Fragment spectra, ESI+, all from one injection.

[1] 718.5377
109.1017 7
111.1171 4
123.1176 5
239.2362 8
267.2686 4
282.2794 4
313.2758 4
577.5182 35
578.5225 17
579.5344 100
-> phosphatidylethanolamine; PE 34:1; C39H76NO8P; [M+H]+. Eluted at 865 s.
Peaks: 109.1017: C8H13+; 123.1176: C9H15+; 267.2686: C18H35O+; 282.2794: C18H36NO+; 577.5182: C37H69O4+; 579.5344: C37H71O4+

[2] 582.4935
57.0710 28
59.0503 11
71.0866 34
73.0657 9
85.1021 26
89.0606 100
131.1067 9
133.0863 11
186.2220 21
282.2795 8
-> The ion is C31H68NO8+. Estimated probability 0.99. Eluted at 862 s.
Peaks: 57.0710: C4H9+; 59.0503: C3H7O+; 71.0866: C5H11+; 73.0657: C4H9O+; 85.1021: C6H13+; 131.1067: C7H15O2+; 186.2220: C12H28N+; 282.2795: C18H36NO+

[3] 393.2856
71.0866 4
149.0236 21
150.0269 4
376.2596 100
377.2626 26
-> Ion formula probably C21H37N4O3+. Estimated probability 0.64. Eluted at 865 s.
Peaks: 149.0236: C8H5O3+; 376.2596: C21H34N3O3+ (loss of NH3)

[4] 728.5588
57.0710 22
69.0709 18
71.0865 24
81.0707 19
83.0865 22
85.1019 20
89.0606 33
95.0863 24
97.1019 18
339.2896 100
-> The ion is C41H79NO7P+. Estimated probability 1.00. Eluted at 861 s.
Peaks: 57.0710: C4H9+; 69.0709: C5H9+; 71.0865: C5H11+; 81.0707: C6H9+; 83.0865: C6H11+; 85.1019: C6H13+; 95.0863: C7H11+; 97.1019: C7H13+; 339.2896: C21H39O3+

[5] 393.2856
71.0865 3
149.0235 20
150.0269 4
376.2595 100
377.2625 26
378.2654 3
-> Ion formula probably C21H37N4O3+. Estimated probability 0.64. Eluted at 854 s.
Peaks: 149.0235: C8H5O3+; 376.2595: C21H34N3O3+ (loss of NH3)
Candidates for C21H33N3O3 [M+NH4]+, with the chance of each: CC(C)(C)C(=O)Nc1cc(NC(=O)C(C)(C)C)cc(NC(=O)C(C)(C)C)c1: 0.25; none of these: 0.75

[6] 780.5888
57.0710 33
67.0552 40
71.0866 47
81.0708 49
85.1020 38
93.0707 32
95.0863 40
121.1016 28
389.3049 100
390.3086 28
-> The ion is C45H83NO7P+. Estimated probability 0.96. Eluted at 871 s.
Peaks: 57.0710: C4H9+; 67.0552: C5H7+; 71.0866: C5H11+; 81.0708: C6H9+; 85.1020: C6H13+; 93.0707: C7H9+; 95.0863: C7H11+; 121.1016: C9H13+; 389.3049: C25H41O3+

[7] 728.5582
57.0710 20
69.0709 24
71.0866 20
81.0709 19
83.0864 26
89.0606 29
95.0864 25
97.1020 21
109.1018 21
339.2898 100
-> The ion is C41H79NO7P+. Estimated probability 1.00. Eluted at 839 s.
Peaks: 57.0710: C4H9+; 69.0709: C5H9+; 71.0866: C5H11+; 81.0709: C6H9+; 83.0864: C6H11+; 95.0864: C7H11+; 97.1020: C7H13+; 109.1018: C8H13+; 339.2898: C21H39O3+

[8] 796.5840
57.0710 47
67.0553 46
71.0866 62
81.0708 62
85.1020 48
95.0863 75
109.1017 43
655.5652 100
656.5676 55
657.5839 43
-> Level 3: PE 40:4 | C45H82NO8P | [M+H]+. Eluted at 840 s.
Peaks: 57.0710: C4H9+; 67.0553: C5H7+; 71.0866: C5H11+; 81.0708: C6H9+; 85.1020: C6H13+; 95.0863: C7H11+; 109.1017: C8H13+; 655.5652: C43H75O4+; 657.5839: C43H77O4+

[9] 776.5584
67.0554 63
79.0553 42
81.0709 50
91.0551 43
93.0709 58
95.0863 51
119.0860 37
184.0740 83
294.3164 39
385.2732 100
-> The ion is C45H79NO7P+. Estimated probability 1.00. Eluted at 862 s.
Peaks: 67.0554: C5H7+; 79.0553: C6H7+; 81.0709: C6H9+; 91.0551: C7H7+; 93.0709: C7H9+; 95.0863: C7H11+; 119.0860: C9H11+; 184.0740: C5H15NO4P+; 294.3164: C20H40N+

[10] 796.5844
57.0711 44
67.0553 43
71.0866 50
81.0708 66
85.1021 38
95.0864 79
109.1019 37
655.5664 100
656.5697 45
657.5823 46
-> Level 3: PE 40:4 | C45H82NO8P | [M+H]+. Sum composition; the individual chains are not resolved. Eluted at 850 s.
Peaks: 57.0711: C4H9+; 67.0553: C5H7+; 71.0866: C5H11+; 81.0708: C6H9+; 85.1021: C6H13+; 95.0864: C7H11+; 109.1019: C8H13+; 655.5664: C43H75O4+; 657.5823: C43H77O4+

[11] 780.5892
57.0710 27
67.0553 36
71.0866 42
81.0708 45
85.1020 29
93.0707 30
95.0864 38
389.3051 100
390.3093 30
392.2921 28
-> The ion is C45H83NO7P+. Estimated probability 0.96. Eluted at 848 s.
Peaks: 57.0710: C4H9+; 67.0553: C5H7+; 71.0866: C5H11+; 81.0708: C6H9+; 85.1020: C6H13+; 93.0707: C7H9+; 95.0864: C7H11+; 389.3051: C25H41O3+; 392.2921: C20H43NO4P+

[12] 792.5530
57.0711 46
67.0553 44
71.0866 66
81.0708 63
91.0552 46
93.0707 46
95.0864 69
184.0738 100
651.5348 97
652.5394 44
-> The ion is C45H79NO8P+. Estimated probability 0.99. Eluted at 859 s.
Peaks: 57.0711: C4H9+; 67.0553: C5H7+; 71.0866: C5H11+; 81.0708: C6H9+; 91.0552: C7H7+; 93.0707: C7H9+; 95.0864: C7H11+; 184.0738: C5H15NO4P+

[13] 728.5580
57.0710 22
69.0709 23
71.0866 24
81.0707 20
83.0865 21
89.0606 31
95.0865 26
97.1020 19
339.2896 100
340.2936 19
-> The ion is C41H79NO7P+. Likely class: Glycerophospholipids. Estimated probability 1.00. Eluted at 850 s.
Peaks: 57.0710: C4H9+; 69.0709: C5H9+; 71.0866: C5H11+; 81.0707: C6H9+; 83.0865: C6H11+; 95.0865: C7H11+; 97.1020: C7H13+; 339.2896: C21H39O3+

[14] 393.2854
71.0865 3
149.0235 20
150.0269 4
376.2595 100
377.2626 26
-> Ion formula probably C21H37N4O3+. Estimated probability 0.64. Eluted at 843 s.
Peaks: 149.0235: C8H5O3+; 376.2595: C21H34N3O3+ (loss of NH3)

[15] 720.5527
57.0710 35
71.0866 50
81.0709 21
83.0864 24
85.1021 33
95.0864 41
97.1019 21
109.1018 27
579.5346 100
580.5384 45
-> The ion is C39H79NO8P+. Estimated probability 1.00. Eluted at 846 s.
Peaks: 57.0710: C4H9+; 71.0866: C5H11+; 81.0709: C6H9+; 83.0864: C6H11+; 85.1021: C6H13+; 95.0864: C7H11+; 97.1019: C7H13+; 109.1018: C8H13+; 579.5346: C37H71O4+

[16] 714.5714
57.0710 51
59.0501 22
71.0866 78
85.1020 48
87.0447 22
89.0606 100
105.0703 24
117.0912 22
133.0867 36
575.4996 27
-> Ion C37H80NO11+, likely [M+NH4]+ of C37H76O11; structure open. Estimated probability 0.95. Eluted at 856 s.
Peaks: 57.0710: C4H9+; 59.0501: C3H7O+; 71.0866: C5H11+; 85.1020: C6H13+; 87.0447: C4H7O2+; 105.0703: C8H9+; 117.0912: C6H13O2+
Candidates for C37H76O11 [M+NH4]+, with the chance of each: CCCCCCCCCCCCCCCCCOCCOCCOCCOCCOCCOCCOCCOCCOCCOCCO: 0.10; none of these: 0.90

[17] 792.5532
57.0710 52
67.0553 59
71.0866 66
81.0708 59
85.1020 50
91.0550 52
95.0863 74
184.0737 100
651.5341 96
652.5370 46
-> The ion is C45H79NO8P+. Estimated probability 0.99. Eluted at 838 s.
Peaks: 57.0710: C4H9+; 67.0553: C5H7+; 71.0866: C5H11+; 81.0708: C6H9+; 85.1020: C6H13+; 91.0550: C7H7+; 95.0863: C7H11+; 184.0737: C5H15NO4P+

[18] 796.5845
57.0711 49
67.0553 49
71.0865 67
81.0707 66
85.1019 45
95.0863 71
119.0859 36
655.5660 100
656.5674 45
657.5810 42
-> Fragments are those of a phosphatidylethanolamine. Mass fits PE 40:4, C45H82NO8P, as [M+H]+. Eluted at 861 s.
Peaks: 57.0711: C4H9+; 67.0553: C5H7+; 71.0865: C5H11+; 81.0707: C6H9+; 85.1019: C6H13+; 95.0863: C7H11+; 119.0859: C9H11+; 655.5660: C43H75O4+; 657.5810: C43H77O4+

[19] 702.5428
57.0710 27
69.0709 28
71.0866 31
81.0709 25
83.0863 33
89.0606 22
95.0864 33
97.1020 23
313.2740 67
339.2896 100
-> The ion is C39H77NO7P+. Estimated probability 1.00. Eluted at 852 s.
Peaks: 57.0710: C4H9+; 69.0709: C5H9+; 71.0866: C5H11+; 81.0709: C6H9+; 83.0863: C6H11+; 95.0864: C7H11+; 97.1020: C7H13+; 313.2740: C19H37O3+; 339.2896: C21H39O3+

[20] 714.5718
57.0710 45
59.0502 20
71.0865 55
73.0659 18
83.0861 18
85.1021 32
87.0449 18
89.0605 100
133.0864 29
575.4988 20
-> Ion C37H80NO11+, likely [M+NH4]+ of C37H76O11; structure open. Likely class: Organooxygen compounds. Estimated probability 0.91. Eluted at 867 s.
Peaks: 57.0710: C4H9+; 59.0502: C3H7O+; 71.0865: C5H11+; 73.0659: C4H9O+; 83.0861: C6H11+; 85.1021: C6H13+; 87.0449: C4H7O2+

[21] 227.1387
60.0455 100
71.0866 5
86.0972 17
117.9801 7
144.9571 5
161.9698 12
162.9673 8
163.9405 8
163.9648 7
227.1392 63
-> Ion C11H19N2O3+, likely [M+H]+ of C11H18N2O3; structure open. Likely class: Carboxylic acids and derivatives. Estimated probability 0.91. Eluted at 838 s.
Peaks: 60.0455: C2H6NO+; 71.0866: C5H11+; 86.0972: C5H12N+; 227.1392: C11H19N2O3+ (precursor)

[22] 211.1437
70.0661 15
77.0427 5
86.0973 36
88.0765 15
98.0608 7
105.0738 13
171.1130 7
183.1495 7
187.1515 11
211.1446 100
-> The ion is C11H19N2O2+. Estimated probability 0.99. Eluted at 870 s.
Peaks: 70.0661: C4H8N+; 86.0973: C5H12N+; 88.0765: C4H10NO+; 98.0608: C5H8NO+; 171.1130: C8H15N2O2+ (loss of C3H4); 183.1495: C10H19N2O+ (loss of CO); 211.1446: C11H19N2O2+ (precursor)
Candidates for C11H18N2O2 [M+H]+, with the chance of each: Cyclo(proline-leucine), CC(C)CC1NC(=O)C2CCCN2C1=O: 0.10; none of these: 0.90

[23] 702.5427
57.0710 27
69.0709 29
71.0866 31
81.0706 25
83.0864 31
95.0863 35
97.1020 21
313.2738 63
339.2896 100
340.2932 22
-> The ion is C39H77NO7P+. Estimated probability 1.00. Eluted at 862 s.
Peaks: 57.0710: C4H9+; 69.0709: C5H9+; 71.0866: C5H11+; 81.0706: C6H9+; 83.0864: C6H11+; 95.0863: C7H11+; 97.1020: C7H13+; 313.2738: C19H37O3+; 339.2896: C21H39O3+

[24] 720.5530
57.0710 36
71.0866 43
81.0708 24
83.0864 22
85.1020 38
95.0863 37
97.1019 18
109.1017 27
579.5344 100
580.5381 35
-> The ion is C39H79NO8P+. Estimated probability 1.00. Eluted at 856 s.
Peaks: 57.0710: C4H9+; 71.0866: C5H11+; 81.0708: C6H9+; 83.0864: C6H11+; 85.1020: C6H13+; 95.0863: C7H11+; 97.1019: C7H13+; 109.1017: C8H13+; 579.5344: C37H71O4+

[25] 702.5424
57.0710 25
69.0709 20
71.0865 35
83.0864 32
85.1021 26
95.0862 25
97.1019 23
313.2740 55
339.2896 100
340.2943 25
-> The ion is C39H77NO7P+. Estimated probability 1.00. Eluted at 842 s.
Peaks: 57.0710: C4H9+; 69.0709: C5H9+; 71.0865: C5H11+; 83.0864: C6H11+; 85.1021: C6H13+; 95.0862: C7H11+; 97.1019: C7H13+; 313.2740: C19H37O3+; 339.2896: C21H39O3+

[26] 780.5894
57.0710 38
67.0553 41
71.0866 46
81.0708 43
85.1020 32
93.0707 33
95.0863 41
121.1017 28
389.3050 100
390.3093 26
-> The ion is C45H83NO7P+. Estimated probability 0.96. Eluted at 859 s.
Peaks: 57.0710: C4H9+; 67.0553: C5H7+; 71.0866: C5H11+; 81.0708: C6H9+; 85.1020: C6H13+; 93.0707: C7H9+; 95.0863: C7H11+; 121.1017: C9H13+; 389.3050: C25H41O3+

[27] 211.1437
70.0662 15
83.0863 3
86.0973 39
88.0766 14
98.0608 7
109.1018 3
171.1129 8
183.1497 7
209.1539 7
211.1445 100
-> Ion C11H19N2O2+, likely [M+H]+ of C11H18N2O2; structure open. Estimated probability 0.91. Eluted at 846 s.
Peaks: 70.0662: C4H8N+; 83.0863: C6H11+; 86.0973: C5H12N+; 88.0766: C4H10NO+; 98.0608: C5H8NO+; 109.1018: C8H13+; 171.1129: C8H15N2O2+ (loss of C3H4); 183.1497: C10H19N2O+ (loss of CO); 211.1445: C11H19N2O2+ (precursor)
Candidates for C11H18N2O2 [M+H]+, with the chance of each: Cyclo(proline-leucine), CC(C)CC1NC(=O)C2CCCN2C1=O: 0.18; none of these: 0.82

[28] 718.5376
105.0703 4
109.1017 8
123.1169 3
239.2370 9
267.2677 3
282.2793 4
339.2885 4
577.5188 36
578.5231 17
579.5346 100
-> PE 34:1, C39H76NO8P, [M+H]+; phosphatidylethanolamine by its class-specific fragments. Only the total of carbons and double bonds is known. Eluted at 843 s.
Peaks: 109.1017: C8H13+; 239.2370: C16H31O+; 577.5188: C37H69O4+; 579.5346: C37H71O4+

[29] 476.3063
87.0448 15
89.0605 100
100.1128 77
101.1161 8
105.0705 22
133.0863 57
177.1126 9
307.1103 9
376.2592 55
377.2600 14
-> The ion is C20H46NO11+. Estimated probability 0.91. Eluted at 855 s.
Peaks: 87.0448: C4H7O2+; 89.0605: C4H9O2+; 105.0705: C8H9+; 133.0863: C6H13O3+; 177.1126: C8H17O4+

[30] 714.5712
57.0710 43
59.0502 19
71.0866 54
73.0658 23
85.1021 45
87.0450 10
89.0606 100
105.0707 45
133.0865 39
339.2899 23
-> Ion C37H80NO11+, likely [M+NH4]+ of C37H76O11; structure open. Estimated probability 0.94. Eluted at 844 s.
Peaks: 57.0710: C4H9+; 59.0502: C3H7O+; 71.0866: C5H11+; 73.0658: C4H9O+; 85.1021: C6H13+; 87.0450: C4H7O2+; 105.0707: C8H9+; 339.2899: C21H39O3+
Candidates for C37H76O11 [M+NH4]+, with the chance of each: CCCCCCCCCCCCCCCCCOCCOCCOCCOCCOCCOCCOCCOCCOCCOCCO: 0.10; none of these: 0.90

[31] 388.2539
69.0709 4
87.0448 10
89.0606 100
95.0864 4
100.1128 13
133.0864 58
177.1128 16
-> [M+NH4]+ of C16H34O9: Octaethylene glycol, OCCOCCOCCOCCOCCOCCOCCOCCO, or an isomer much like it. Estimated probability 0.90. Eluted at 859 s.
Peaks: 87.0448: C4H7O2+; 89.0606: C4H9O2+; 133.0864: C6H13O3+; 177.1128: C8H17O4+
Candidates for C16H34O9 [M+NH4]+, with the chance of each: Octaethylene glycol, OCCOCCOCCOCCOCCOCCOCCOCCO: 0.44; none of these: 0.56

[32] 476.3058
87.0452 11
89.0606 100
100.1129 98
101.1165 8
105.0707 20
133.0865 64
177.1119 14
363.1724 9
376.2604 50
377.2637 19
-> The ion is C20H46NO11+. Likely class: Organooxygen compounds. Estimated probability 0.91. Eluted at 844 s.
Peaks: 87.0452: C4H7O2+; 89.0606: C4H9O2+; 105.0707: C8H9+; 133.0865: C6H13O3+; 177.1119: C8H17O4+

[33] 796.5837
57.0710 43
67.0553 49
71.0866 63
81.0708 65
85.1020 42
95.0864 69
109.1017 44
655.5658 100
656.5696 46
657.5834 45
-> Level 3: PE 40:4 | C45H82NO8P | [M+H]+. Eluted at 871 s.
Peaks: 57.0710: C4H9+; 67.0553: C5H7+; 71.0866: C5H11+; 81.0708: C6H9+; 85.1020: C6H13+; 95.0864: C7H11+; 109.1017: C8H13+; 655.5658: C43H75O4+; 657.5834: C43H77O4+

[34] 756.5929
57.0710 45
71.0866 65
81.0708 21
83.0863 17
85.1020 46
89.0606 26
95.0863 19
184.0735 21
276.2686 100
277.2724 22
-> [M+H]+ of HexCer 37:2;O3, C43H81NO9. Estimated probability 0.91. Eluted at 853 s.
Peaks: 57.0710: C4H9+; 71.0866: C5H11+; 81.0708: C6H9+; 83.0863: C6H11+; 85.1020: C6H13+; 95.0863: C7H11+; 184.0735: C9H12O4+•; 276.2686: C19H34N+

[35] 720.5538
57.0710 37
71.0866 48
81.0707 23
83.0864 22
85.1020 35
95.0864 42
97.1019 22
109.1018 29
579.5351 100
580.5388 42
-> The ion is C39H79NO8P+. Estimated probability 1.00. Eluted at 867 s.
Peaks: 57.0710: C4H9+; 71.0866: C5H11+; 81.0707: C6H9+; 83.0864: C6H11+; 85.1020: C6H13+; 95.0864: C7H11+; 97.1019: C7H13+; 109.1018: C8H13+; 579.5351: C37H71O4+

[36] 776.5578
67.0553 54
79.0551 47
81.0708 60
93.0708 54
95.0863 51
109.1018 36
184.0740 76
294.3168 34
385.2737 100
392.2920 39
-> The ion is C45H79NO7P+. Estimated probability 1.00. Eluted at 840 s.
Peaks: 67.0553: C5H7+; 79.0551: C6H7+; 81.0708: C6H9+; 93.0708: C7H9+; 95.0863: C7H11+; 109.1018: C8H13+; 184.0740: C5H15NO4P+; 294.3168: C20H40N+; 392.2920: C20H43NO4P+

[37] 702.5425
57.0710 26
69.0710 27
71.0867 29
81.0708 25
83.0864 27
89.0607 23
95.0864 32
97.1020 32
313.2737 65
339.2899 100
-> The ion is C39H77NO7P+. Likely class: Glycerophospholipids. Estimated probability 1.00. Eluted at 873 s.
Peaks: 57.0710: C4H9+; 69.0710: C5H9+; 71.0867: C5H11+; 81.0708: C6H9+; 83.0864: C6H11+; 95.0864: C7H11+; 97.1020: C7H13+; 313.2737: C19H37O3+; 339.2899: C21H39O3+

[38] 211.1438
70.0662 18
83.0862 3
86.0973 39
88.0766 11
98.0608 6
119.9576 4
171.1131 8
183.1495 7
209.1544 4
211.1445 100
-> Ion C11H19N2O2+, likely [M+H]+ of C11H18N2O2; structure open. Estimated probability 0.91. Eluted at 858 s.
Peaks: 70.0662: C4H8N+; 83.0862: C6H11+; 86.0973: C5H12N+; 88.0766: C4H10NO+; 98.0608: C5H8NO+; 171.1131: C8H15N2O2+ (loss of C3H4); 183.1495: C10H19N2O+ (loss of CO); 211.1445: C11H19N2O2+ (precursor)
Candidates for C11H18N2O2 [M+H]+, with the chance of each: Cyclo(proline-leucine), CC(C)CC1NC(=O)C2CCCN2C1=O: 0.18; none of these: 0.82

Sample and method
Acquired on: Q Exactive
Run type: blank
Data set: Fusarium
